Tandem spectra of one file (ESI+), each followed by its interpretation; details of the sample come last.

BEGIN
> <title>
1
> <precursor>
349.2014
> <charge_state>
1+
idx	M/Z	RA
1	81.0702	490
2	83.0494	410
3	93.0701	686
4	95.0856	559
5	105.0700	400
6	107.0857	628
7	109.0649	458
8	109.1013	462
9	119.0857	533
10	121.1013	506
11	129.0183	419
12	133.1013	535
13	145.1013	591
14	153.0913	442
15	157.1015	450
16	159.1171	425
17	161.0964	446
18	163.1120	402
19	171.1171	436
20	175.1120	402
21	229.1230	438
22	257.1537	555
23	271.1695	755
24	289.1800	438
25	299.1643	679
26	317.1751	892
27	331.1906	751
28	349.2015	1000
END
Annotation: Composition C20H29O5+; not identified further. tR 578 s.
Annotated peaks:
- 349.2015 C20H29O5+ (precursor)
- 331.1906 C20H27O4+ (H2O lost)
- 317.1751 C19H25O4+ (CH4O lost)
- 299.1643 C19H23O3+ (CH6O2 lost)
- 289.1800 C18H25O3+ (C2H4O2 lost)
- 271.1695 C18H23O2+ (C2H6O3 lost)
- 257.1537 C17H21O2+ (C3H8O3 lost)
- 229.1230 C15H17O2+
- 175.1120 C12H15O+
- 171.1171 C13H15+
- 163.1120 C11H15O+
- 161.0964 C11H13O+
- 159.1171 C12H15+
- 157.1015 C12H13+
- 153.0913 C9H13O2+
- 145.1013 C11H13+
- 133.1013 C10H13+
- 129.0183 C5H5O4+
- 121.1013 C9H13+
- 119.0857 C9H11+
- 109.1013 C8H13+
- 109.0649 C7H9O+
- 107.0857 C8H11+
- 105.0700 C8H9+
- 95.0856 C7H11+
- 93.0701 C7H9+
- 83.0494 C5H7O+
- 81.0702 C6H9+

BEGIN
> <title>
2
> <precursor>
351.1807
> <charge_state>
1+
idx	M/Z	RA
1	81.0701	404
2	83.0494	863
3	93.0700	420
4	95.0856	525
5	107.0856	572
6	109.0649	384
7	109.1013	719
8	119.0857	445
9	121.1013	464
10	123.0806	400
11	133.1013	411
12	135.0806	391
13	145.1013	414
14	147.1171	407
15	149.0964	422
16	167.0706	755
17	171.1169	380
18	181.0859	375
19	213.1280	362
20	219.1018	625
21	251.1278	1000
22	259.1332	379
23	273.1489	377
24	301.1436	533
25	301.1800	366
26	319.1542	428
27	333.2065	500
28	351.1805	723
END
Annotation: Composition C19H27O6+; not identified further. tR 578 s.
Annotated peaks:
- 351.1805 C19H27O6+ (precursor)
- 319.1542 C18H23O5+ (CH4O lost)
- 301.1436 C18H21O4+ (CH6O2 lost)
- 273.1489 C17H21O3+ (C2H6O3 lost)
- 259.1332 C16H19O3+ (C3H8O3 lost)
- 251.1278 C14H19O4+
- 219.1018 C13H15O3+
- 213.1280 C15H17O+
- 181.0859 C10H13O3+
- 171.1169 C13H15+
- 167.0706 C9H11O3+
- 149.0964 C10H13O+
- 147.1171 C11H15+
- 145.1013 C11H13+
- 135.0806 C9H11O+
- 133.1013 C10H13+
- 123.0806 C8H11O+
- 121.1013 C9H13+
- 119.0857 C9H11+
- 109.1013 C8H13+
- 109.0649 C7H9O+
- 107.0856 C8H11+
- 95.0856 C7H11+
- 93.0700 C7H9+
- 83.0494 C5H7O+
- 81.0701 C6H9+

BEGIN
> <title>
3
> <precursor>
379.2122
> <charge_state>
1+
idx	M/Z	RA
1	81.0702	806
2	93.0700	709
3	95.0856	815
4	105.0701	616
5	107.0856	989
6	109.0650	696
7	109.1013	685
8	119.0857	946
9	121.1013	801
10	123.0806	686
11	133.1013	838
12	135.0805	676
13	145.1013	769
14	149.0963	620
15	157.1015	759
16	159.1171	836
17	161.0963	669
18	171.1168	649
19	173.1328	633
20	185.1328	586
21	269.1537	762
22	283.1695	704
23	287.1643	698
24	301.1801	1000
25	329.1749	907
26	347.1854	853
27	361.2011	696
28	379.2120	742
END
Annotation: Likely formula C21H30O6 ([M+H]+, ion C21H31O6+). tR 582 s.
Annotated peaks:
- 379.2120 C21H31O6+ (precursor)
- 361.2011 C21H29O5+ (H2O lost)
- 347.1854 C20H27O5+ (CH4O lost)
- 329.1749 C20H25O4+ (CH6O2 lost)
- 301.1801 C19H25O3+ (C2H6O3 lost)
- 287.1643 C18H23O3+ (C3H8O3 lost)
- 283.1695 C19H23O2+ (C2H8O4 lost)
- 269.1537 C18H21O2+
- 185.1328 C14H17+
- 173.1328 C13H17+
- 171.1168 C13H15+
- 161.0963 C11H13O+
- 159.1171 C12H15+
- 157.1015 C12H13+
- 149.0963 C10H13O+
- 145.1013 C11H13+
- 135.0805 C9H11O+
- 133.1013 C10H13+
- 123.0806 C8H11O+
- 121.1013 C9H13+
- 119.0857 C9H11+
- 109.1013 C8H13+
- 109.0650 C7H9O+
- 107.0856 C8H11+
- 105.0701 C8H9+
- 95.0856 C7H11+
- 93.0700 C7H9+
- 81.0702 C6H9+

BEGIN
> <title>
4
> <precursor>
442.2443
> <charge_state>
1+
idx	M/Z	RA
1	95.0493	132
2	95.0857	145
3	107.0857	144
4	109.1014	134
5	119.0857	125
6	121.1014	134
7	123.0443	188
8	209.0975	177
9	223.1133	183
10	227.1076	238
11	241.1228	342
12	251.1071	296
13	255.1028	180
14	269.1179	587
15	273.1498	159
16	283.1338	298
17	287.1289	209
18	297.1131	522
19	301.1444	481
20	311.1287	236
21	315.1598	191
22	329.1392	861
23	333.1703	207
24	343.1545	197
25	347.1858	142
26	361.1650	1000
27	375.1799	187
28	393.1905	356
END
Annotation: Likely formula C22H32O8 ([M+NH4]+, ion C22H36NO8+). tR 583 s.
Annotated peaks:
- 393.1905 C21H29O7+ (CH7NO lost)
- 375.1799 C21H27O6+ (CH9NO2 lost)
- 361.1650 C20H25O6+ (C2H11NO2 lost)
- 347.1858 C20H27O5+ (C2H9NO3 lost)
- 343.1545 C20H23O5+ (C2H13NO3 lost)
- 333.1703 C19H25O5+
- 329.1392 C19H21O5+
- 315.1598 C19H23O4+
- 311.1287 C19H19O4+
- 241.1228 C16H17O2+
- 227.1076 C15H15O2+
- 123.0443 C7H7O2+
- 121.1014 C9H13+
- 119.0857 C9H11+
- 109.1014 C8H13+
- 107.0857 C8H11+
- 95.0857 C7H11+
- 95.0493 C6H7O+

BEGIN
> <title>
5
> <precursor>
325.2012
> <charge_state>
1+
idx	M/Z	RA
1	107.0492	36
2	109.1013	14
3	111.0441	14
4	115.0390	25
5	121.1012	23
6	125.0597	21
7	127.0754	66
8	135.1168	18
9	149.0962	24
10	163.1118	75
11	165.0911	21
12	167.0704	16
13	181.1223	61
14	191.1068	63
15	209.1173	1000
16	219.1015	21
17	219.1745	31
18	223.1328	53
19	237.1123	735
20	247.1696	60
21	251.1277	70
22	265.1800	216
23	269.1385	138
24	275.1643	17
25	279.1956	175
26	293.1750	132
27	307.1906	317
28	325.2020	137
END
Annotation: Composition C18H29O5+; not identified further. tR 589 s.
Annotated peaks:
- 325.2020 C18H29O5+ (precursor)
- 307.1906 C18H27O4+ (H2O lost)
- 293.1750 C17H25O4+ (CH4O lost)
- 279.1956 C17H27O3+ (CH2O2 lost)
- 269.1385 C14H21O5+ (C4H8 lost)
- 265.1800 C16H25O3+ (C2H4O2 lost)
- 251.1277 C14H19O4+ (C4H10O lost)
- 247.1696 C16H23O2+ (C2H6O3 lost)
- 237.1123 C13H17O4+ (C5H12O lost)
- 223.1328 C13H19O3+
- 209.1173 C12H17O3+
- 191.1068 C12H15O2+
- 181.1223 C11H17O2+
- 163.1118 C11H15O+
- 127.0754 C7H11O2+

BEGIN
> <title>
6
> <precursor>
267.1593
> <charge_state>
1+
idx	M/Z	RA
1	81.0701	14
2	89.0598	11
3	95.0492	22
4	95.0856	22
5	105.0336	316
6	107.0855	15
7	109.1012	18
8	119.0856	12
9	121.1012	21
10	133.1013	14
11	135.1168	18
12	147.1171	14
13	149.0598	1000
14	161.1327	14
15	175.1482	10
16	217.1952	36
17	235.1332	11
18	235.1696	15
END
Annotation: Composition C15H23O4+; not identified further. Likely class: Benzene and substituted derivatives. tR 604 s.
Annotated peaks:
- 149.0598 C9H9O2+
- 105.0336 C7H5O+

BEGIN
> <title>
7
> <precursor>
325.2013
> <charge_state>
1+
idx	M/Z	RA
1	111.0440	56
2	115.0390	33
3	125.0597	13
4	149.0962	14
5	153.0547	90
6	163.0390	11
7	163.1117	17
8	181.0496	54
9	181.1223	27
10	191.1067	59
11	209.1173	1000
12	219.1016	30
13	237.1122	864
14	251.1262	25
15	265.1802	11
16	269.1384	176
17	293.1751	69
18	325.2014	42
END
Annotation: Ion formula probably C18H29O5+. tR 609 s.
Annotated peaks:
- 325.2014 C18H29O5+ (precursor)
- 293.1751 C17H25O4+ (CH4O lost)
- 269.1384 C14H21O5+ (C4H8 lost)
- 237.1122 C13H17O4+ (C5H12O lost)
- 209.1173 C12H17O3+
- 191.1067 C12H15O2+
- 181.0496 C9H9O4+
- 153.0547 C8H9O3+
- 111.0440 C6H7O2+

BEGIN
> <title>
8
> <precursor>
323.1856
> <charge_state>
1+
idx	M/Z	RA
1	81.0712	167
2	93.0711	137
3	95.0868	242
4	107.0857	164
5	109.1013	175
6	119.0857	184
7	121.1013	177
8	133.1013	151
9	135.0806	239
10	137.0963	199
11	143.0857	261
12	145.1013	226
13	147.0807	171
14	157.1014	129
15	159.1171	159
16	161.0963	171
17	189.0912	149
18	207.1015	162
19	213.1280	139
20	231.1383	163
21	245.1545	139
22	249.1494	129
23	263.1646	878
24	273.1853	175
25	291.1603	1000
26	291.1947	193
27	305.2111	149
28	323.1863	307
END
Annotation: Likely formula C18H26O5 ([M+H]+, ion C18H27O5+). tR 614 s.
Annotated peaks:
- 323.1863 C18H27O5+ (precursor)
- 291.1603 C17H23O4+ (CH4O lost)
- 263.1646 C16H23O3+ (C2H4O2 lost)
- 249.1494 C15H21O3+ (C3H6O2 lost)
- 245.1545 C16H21O2+ (C2H6O3 lost)
- 231.1383 C15H19O2+ (C3H8O3 lost)
- 213.1280 C15H17O+
- 207.1015 C12H15O3+
- 189.0912 C12H13O2+
- 161.0963 C11H13O+
- 159.1171 C12H15+
- 157.1014 C12H13+
- 147.0807 C10H11O+
- 145.1013 C11H13+
- 143.0857 C11H11+
- 137.0963 C9H13O+
- 135.0806 C9H11O+
- 133.1013 C10H13+
- 121.1013 C9H13+
- 119.0857 C9H11+
- 109.1013 C8H13+
- 107.0857 C8H11+

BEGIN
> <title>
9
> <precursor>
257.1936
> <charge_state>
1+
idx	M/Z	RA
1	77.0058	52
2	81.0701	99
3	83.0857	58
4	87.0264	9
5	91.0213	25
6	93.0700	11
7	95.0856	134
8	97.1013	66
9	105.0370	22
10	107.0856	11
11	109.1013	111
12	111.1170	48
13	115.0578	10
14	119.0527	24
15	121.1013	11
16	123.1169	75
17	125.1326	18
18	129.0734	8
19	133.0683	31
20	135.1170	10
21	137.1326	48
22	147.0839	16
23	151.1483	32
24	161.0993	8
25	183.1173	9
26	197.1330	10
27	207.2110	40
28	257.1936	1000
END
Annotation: Composition C15H29OS+; not identified further. tR 617 s.
Annotated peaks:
- 257.1936 C15H29OS+ (precursor)
- 207.2110 C15H27+ (H2OS lost)
- 161.0993 C8H17OS+ (C7H12 lost)
- 151.1483 C11H19+
- 147.0839 C7H15OS+
- 137.1326 C10H17+
- 135.1170 C10H15+
- 133.0683 C6H13OS+
- 129.0734 C7H13S+
- 125.1326 C9H17+
- 123.1169 C9H15+
- 121.1013 C9H13+
- 119.0527 C5H11OS+
- 115.0578 C6H11S+
- 111.1170 C8H15+
- 109.1013 C8H13+
- 107.0856 C8H11+
- 105.0370 C4H9OS+
- 97.1013 C7H13+
- 95.0856 C7H11+
- 93.0700 C7H9+
- 91.0213 C3H7OS+
- 87.0264 C4H7S+
- 83.0857 C6H11+
- 81.0701 C6H9+
- 77.0058 C2H5OS+

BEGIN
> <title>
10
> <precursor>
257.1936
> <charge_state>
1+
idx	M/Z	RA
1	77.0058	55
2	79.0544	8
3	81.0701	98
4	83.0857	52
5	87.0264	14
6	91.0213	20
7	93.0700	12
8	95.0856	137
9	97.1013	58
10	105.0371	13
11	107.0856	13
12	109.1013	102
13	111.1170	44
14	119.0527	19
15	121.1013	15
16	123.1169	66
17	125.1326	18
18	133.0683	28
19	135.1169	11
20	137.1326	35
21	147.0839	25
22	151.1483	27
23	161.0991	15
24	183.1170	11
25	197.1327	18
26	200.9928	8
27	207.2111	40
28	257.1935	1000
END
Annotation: Composition C15H29OS+; not identified further. tR 623 s.
Annotated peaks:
- 257.1935 C15H29OS+ (precursor)
- 207.2111 C15H27+ (H2OS lost)
- 161.0991 C8H17OS+ (C7H12 lost)
- 151.1483 C11H19+
- 147.0839 C7H15OS+
- 137.1326 C10H17+
- 135.1169 C10H15+
- 133.0683 C6H13OS+
- 125.1326 C9H17+
- 123.1169 C9H15+
- 121.1013 C9H13+
- 119.0527 C5H11OS+
- 111.1170 C8H15+
- 109.1013 C8H13+
- 107.0856 C8H11+
- 105.0371 C4H9OS+
- 97.1013 C7H13+
- 95.0856 C7H11+
- 93.0700 C7H9+
- 91.0213 C3H7OS+
- 87.0264 C4H7S+
- 83.0857 C6H11+
- 81.0701 C6H9+
- 79.0544 C6H7+
- 77.0058 C2H5OS+

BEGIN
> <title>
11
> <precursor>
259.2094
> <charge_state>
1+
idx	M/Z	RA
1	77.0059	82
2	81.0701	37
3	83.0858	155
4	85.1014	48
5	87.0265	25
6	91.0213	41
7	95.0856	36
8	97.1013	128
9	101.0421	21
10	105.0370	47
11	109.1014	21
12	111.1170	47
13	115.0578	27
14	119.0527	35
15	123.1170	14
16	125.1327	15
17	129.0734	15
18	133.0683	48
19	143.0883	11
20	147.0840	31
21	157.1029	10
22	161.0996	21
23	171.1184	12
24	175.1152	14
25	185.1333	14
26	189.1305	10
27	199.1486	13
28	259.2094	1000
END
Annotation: Likely formula C15H30OS ([M+H]+, ion C15H31OS+). tR 629 s.
Annotated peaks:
- 259.2094 C15H31OS+ (precursor)
- 189.1305 C10H21OS+ (C5H10 lost)
- 175.1152 C9H19OS+ (C6H12 lost)
- 161.0996 C8H17OS+ (C7H14 lost)
- 147.0840 C7H15OS+
- 143.0883 C8H15S+
- 133.0683 C6H13OS+
- 129.0734 C7H13S+
- 125.1327 C9H17+
- 123.1170 C9H15+
- 119.0527 C5H11OS+
- 115.0578 C6H11S+
- 111.1170 C8H15+
- 109.1014 C8H13+
- 105.0370 C4H9OS+
- 101.0421 C5H9S+
- 97.1013 C7H13+
- 95.0856 C7H11+
- 91.0213 C3H7OS+
- 87.0265 C4H7S+
- 85.1014 C6H13+
- 83.0858 C6H11+
- 81.0701 C6H9+
- 77.0059 C2H5OS+

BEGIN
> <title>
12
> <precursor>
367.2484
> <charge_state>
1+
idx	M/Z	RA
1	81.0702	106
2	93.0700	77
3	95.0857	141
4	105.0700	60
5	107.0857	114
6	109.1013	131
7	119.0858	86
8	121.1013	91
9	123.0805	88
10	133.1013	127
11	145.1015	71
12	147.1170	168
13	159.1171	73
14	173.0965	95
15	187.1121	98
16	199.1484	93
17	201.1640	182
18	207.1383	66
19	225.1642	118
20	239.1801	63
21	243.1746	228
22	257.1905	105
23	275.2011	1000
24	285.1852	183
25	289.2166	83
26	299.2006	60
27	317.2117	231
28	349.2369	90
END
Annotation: Likely formula C21H34O5 ([M+H]+, ion C21H35O5+). tR 634 s.
Annotated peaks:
- 349.2369 C21H33O4+ (H2O lost)
- 317.2117 C20H29O3+ (CH6O2 lost)
- 299.2006 C20H27O2+ (CH8O3 lost)
- 289.2166 C19H29O2+ (C2H6O3 lost)
- 285.1852 C19H25O2+ (C2H10O3 lost)
- 275.2011 C18H27O2+ (C3H8O3 lost)
- 257.1905 C18H25O+
- 239.1801 C18H23+
- 207.1383 C13H19O2+
- 201.1640 C15H21+
- 199.1484 C15H19+
- 187.1121 C13H15O+
- 173.0965 C12H13O+
- 159.1171 C12H15+
- 147.1170 C11H15+
- 145.1015 C11H13+
- 133.1013 C10H13+
- 123.0805 C8H11O+
- 121.1013 C9H13+
- 119.0858 C9H11+
- 109.1013 C8H13+
- 107.0857 C8H11+
- 105.0700 C8H9+
- 95.0857 C7H11+
- 93.0700 C7H9+
- 81.0702 C6H9+

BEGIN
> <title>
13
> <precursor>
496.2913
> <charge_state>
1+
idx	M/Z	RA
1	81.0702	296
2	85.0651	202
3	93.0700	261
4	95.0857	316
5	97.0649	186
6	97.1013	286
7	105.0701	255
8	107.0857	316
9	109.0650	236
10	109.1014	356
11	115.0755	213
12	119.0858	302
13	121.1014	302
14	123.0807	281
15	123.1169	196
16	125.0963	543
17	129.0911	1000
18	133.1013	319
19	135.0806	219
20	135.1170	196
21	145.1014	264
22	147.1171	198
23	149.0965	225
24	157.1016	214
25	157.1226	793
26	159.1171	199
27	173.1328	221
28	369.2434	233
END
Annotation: Composition C26H42NO8+; not identified further. tR 634 s.
Annotated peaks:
- 369.2434 C24H33O3+
- 173.1328 C13H17+
- 159.1171 C12H15+
- 157.1226 C9H17O2+
- 157.1016 C12H13+
- 149.0965 C10H13O+
- 147.1171 C11H15+
- 145.1014 C11H13+
- 135.1170 C10H15+
- 135.0806 C9H11O+
- 133.1013 C10H13+
- 129.0911 C7H13O2+
- 125.0963 C8H13O+
- 123.1169 C9H15+
- 123.0807 C8H11O+
- 121.1014 C9H13+
- 119.0858 C9H11+
- 115.0755 C6H11O2+
- 109.1014 C8H13+
- 109.0650 C7H9O+
- 107.0857 C8H11+
- 105.0701 C8H9+
- 97.1013 C7H13+
- 97.0649 C6H9O+
- 95.0857 C7H11+
- 93.0700 C7H9+
- 85.0651 C5H9O+
- 81.0702 C6H9+

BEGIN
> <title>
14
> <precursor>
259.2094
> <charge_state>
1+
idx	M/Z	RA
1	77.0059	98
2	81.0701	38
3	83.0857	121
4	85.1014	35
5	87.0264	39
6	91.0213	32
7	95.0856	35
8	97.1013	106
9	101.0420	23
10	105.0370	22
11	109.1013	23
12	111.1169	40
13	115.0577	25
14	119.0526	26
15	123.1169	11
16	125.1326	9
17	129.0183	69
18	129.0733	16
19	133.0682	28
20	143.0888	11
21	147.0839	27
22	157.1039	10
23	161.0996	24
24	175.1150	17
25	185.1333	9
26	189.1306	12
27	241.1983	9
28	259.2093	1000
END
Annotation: Likely formula C15H30OS ([M+H]+, ion C15H31OS+). tR 635 s.
Annotated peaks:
- 259.2093 C15H31OS+ (precursor)
- 241.1983 C15H29S+ (H2O lost)
- 189.1306 C10H21OS+ (C5H10 lost)
- 175.1150 C9H19OS+ (C6H12 lost)
- 161.0996 C8H17OS+ (C7H14 lost)
- 157.1039 C9H17S+
- 147.0839 C7H15OS+
- 143.0888 C8H15S+
- 133.0682 C6H13OS+
- 129.0733 C7H13S+
- 125.1326 C9H17+
- 123.1169 C9H15+
- 119.0526 C5H11OS+
- 115.0577 C6H11S+
- 111.1169 C8H15+
- 109.1013 C8H13+
- 105.0370 C4H9OS+
- 101.0420 C5H9S+
- 97.1013 C7H13+
- 95.0856 C7H11+
- 91.0213 C3H7OS+
- 87.0264 C4H7S+
- 85.1014 C6H13+
- 83.0857 C6H11+
- 81.0701 C6H9+
- 77.0059 C2H5OS+

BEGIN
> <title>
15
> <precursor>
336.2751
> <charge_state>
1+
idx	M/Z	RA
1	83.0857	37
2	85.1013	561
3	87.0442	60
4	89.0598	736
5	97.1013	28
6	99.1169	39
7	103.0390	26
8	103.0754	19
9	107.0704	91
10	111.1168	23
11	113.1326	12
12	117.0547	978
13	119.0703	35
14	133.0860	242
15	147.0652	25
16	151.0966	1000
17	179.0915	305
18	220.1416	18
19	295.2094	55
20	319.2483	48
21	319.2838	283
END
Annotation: Likely formula C17H34O5 ([M+NH4]+, ion C17H38NO5+). tR 645 s.
Annotated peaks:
- 319.2483 C17H35O5+ (NH3 lost)
- 179.0915 C7H15O5+
- 151.0966 C6H15O4+
- 117.0547 C5H9O3+
- 107.0704 C4H11O3+
- 87.0442 C4H7O2+
- 85.1013 C6H13+
Chance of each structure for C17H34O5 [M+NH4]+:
- methyl 2-[2-(2-decoxyethoxy)ethoxy]acetate, CCCCCCCCCCOCCOCCOCC(=O)OC: 0.22
- not listed: 0.78

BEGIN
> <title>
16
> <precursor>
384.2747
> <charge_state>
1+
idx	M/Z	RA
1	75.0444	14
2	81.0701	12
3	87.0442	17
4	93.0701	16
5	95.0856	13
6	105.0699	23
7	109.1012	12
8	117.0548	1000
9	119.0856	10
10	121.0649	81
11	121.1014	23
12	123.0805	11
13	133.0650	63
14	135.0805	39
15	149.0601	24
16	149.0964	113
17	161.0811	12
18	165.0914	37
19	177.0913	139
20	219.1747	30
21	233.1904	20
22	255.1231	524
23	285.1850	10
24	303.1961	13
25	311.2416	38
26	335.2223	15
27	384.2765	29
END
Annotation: Likely formula C21H34O5 ([M+NH4]+, ion C21H38NO5+). Likely class: Benzene and substituted derivatives. tR 653 s.
Annotated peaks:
- 384.2765 C21H38NO5+ (precursor)
- 255.1231 C13H19O5+
- 177.0913 C11H13O2+
- 149.0964 C10H13O+
- 133.0650 C9H9O+
- 121.0649 C8H9O+
- 117.0548 C5H9O3+
Chance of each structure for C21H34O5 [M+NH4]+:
- COC(=O)COCCOCCOc1ccc(C(C)(C)CC(C)(C)C)cc1 (in silico): 0.17
- not listed: 0.83

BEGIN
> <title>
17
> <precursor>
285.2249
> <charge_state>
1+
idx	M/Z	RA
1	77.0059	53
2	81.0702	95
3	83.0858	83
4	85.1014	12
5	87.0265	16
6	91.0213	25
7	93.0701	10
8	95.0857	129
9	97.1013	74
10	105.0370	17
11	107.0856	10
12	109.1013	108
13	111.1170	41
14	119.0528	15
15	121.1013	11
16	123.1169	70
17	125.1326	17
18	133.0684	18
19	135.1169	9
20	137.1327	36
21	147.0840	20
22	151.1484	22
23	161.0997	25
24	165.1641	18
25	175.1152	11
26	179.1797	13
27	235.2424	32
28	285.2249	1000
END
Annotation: Likely formula C17H32OS ([M+H]+, ion C17H33OS+). tR 654 s.
Annotated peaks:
- 285.2249 C17H33OS+ (precursor)
- 235.2424 C17H31+ (H2OS lost)
- 179.1797 C13H23+
- 175.1152 C9H19OS+
- 165.1641 C12H21+
- 161.0997 C8H17OS+
- 151.1484 C11H19+
- 147.0840 C7H15OS+
- 137.1327 C10H17+
- 135.1169 C10H15+
- 133.0684 C6H13OS+
- 125.1326 C9H17+
- 123.1169 C9H15+
- 121.1013 C9H13+
- 119.0528 C5H11OS+
- 111.1170 C8H15+
- 109.1013 C8H13+
- 107.0856 C8H11+
- 105.0370 C4H9OS+
- 97.1013 C7H13+
- 95.0857 C7H11+
- 93.0701 C7H9+
- 91.0213 C3H7OS+
- 87.0265 C4H7S+
- 85.1014 C6H13+
- 83.0858 C6H11+
- 81.0702 C6H9+
- 77.0059 C2H5OS+

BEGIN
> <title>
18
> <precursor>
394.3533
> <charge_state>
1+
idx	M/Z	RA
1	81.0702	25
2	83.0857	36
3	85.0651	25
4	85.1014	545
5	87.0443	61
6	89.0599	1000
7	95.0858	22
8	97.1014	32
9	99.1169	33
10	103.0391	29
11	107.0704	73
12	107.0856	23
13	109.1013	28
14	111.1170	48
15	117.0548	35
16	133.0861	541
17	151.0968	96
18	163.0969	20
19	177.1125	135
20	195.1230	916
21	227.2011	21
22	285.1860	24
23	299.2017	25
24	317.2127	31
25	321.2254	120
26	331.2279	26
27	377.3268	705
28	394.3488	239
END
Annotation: Likely formula C21H44O5 ([M+NH4]+, ion C21H48NO5+). Likely class: Organooxygen compounds. tR 654 s.
Annotated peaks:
- 394.3488 C21H48NO5+ (precursor)
- 377.3268 C21H45O5+ (NH3 lost)
- 195.1230 C8H19O5+
- 151.0968 C6H15O4+
- 111.1170 C8H15+
- 107.0704 C4H11O3+
- 87.0443 C4H7O2+
- 85.1014 C6H13+
Chance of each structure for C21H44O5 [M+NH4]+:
- 2-[2-[2-(2-tridecoxyethoxy)ethoxy]ethoxy]ethanol, CCCCCCCCCCCCCOCCOCCOCCOCCO: 0.13
- 2-[2-[2-(2-tridecan-7-yloxyethoxy)ethoxy]ethoxy]ethanol, CCCCCCC(CCCCCC)OCCOCCOCCOCCO: 0.06
- CCCCCCCCCCCC(C)OCCOCCOCCOCCO (in silico): 0.04
- not listed: 0.77

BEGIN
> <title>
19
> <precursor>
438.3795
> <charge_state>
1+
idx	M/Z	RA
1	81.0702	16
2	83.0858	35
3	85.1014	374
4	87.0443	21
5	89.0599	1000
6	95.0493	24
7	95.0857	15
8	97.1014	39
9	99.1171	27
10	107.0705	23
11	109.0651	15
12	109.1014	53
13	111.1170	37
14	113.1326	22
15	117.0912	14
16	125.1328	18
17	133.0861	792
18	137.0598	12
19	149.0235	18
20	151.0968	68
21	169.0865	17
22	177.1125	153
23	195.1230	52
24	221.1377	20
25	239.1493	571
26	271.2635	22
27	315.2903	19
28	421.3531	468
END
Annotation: Likely formula C23H48O6 ([M+NH4]+, ion C23H52NO6+). Likely class: Organooxygen compounds. tR 656 s.
Annotated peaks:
- 421.3531 C23H49O6+ (NH3 lost)
- 239.1493 C10H23O6+
- 195.1230 C8H19O5+
- 151.0968 C6H15O4+
- 109.1014 C8H13+
- 85.1014 C6H13+
Chance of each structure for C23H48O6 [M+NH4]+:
- 2-[2-[2-[2-(2-tridecoxyethoxy)ethoxy]ethoxy]ethoxy]ethanol, CCCCCCCCCCCCCOCCOCCOCCOCCOCCO: 0.30
- not listed: 0.70

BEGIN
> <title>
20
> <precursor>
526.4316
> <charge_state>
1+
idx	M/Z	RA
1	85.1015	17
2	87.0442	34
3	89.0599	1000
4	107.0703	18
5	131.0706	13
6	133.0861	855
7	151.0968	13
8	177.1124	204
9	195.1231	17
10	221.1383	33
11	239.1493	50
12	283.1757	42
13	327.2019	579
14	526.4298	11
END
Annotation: Likely formula C27H56O8 ([M+NH4]+, ion C27H60NO8+). Likely class: Organooxygen compounds. tR 667 s.
Annotated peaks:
- 526.4298 C27H60NO8+ (precursor)
- 327.2019 C14H31O8+
- 283.1757 C12H27O7+
- 239.1493 C10H23O6+
Chance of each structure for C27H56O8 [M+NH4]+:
- CCCCCCCCCCCCCOCCOCCOCCOCCOCCOCCOCCO: 0.19
- CCCCCCCCCCCC(C)OCCOCCOCCOCCOCCOCCOCCO (in silico): 0.10
- not listed: 0.71

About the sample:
Source given for the study: environmental samples
Acquired on: Q Exactive
Preparation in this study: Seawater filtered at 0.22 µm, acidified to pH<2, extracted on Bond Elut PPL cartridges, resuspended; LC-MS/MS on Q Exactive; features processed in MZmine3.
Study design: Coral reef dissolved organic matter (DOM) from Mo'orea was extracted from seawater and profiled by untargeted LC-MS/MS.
Setting: coral reef, Mo'orea
Material: seawater DOM (PPL extract)
Method: Q Exactive LC-MS/MS, PPL extract
Project: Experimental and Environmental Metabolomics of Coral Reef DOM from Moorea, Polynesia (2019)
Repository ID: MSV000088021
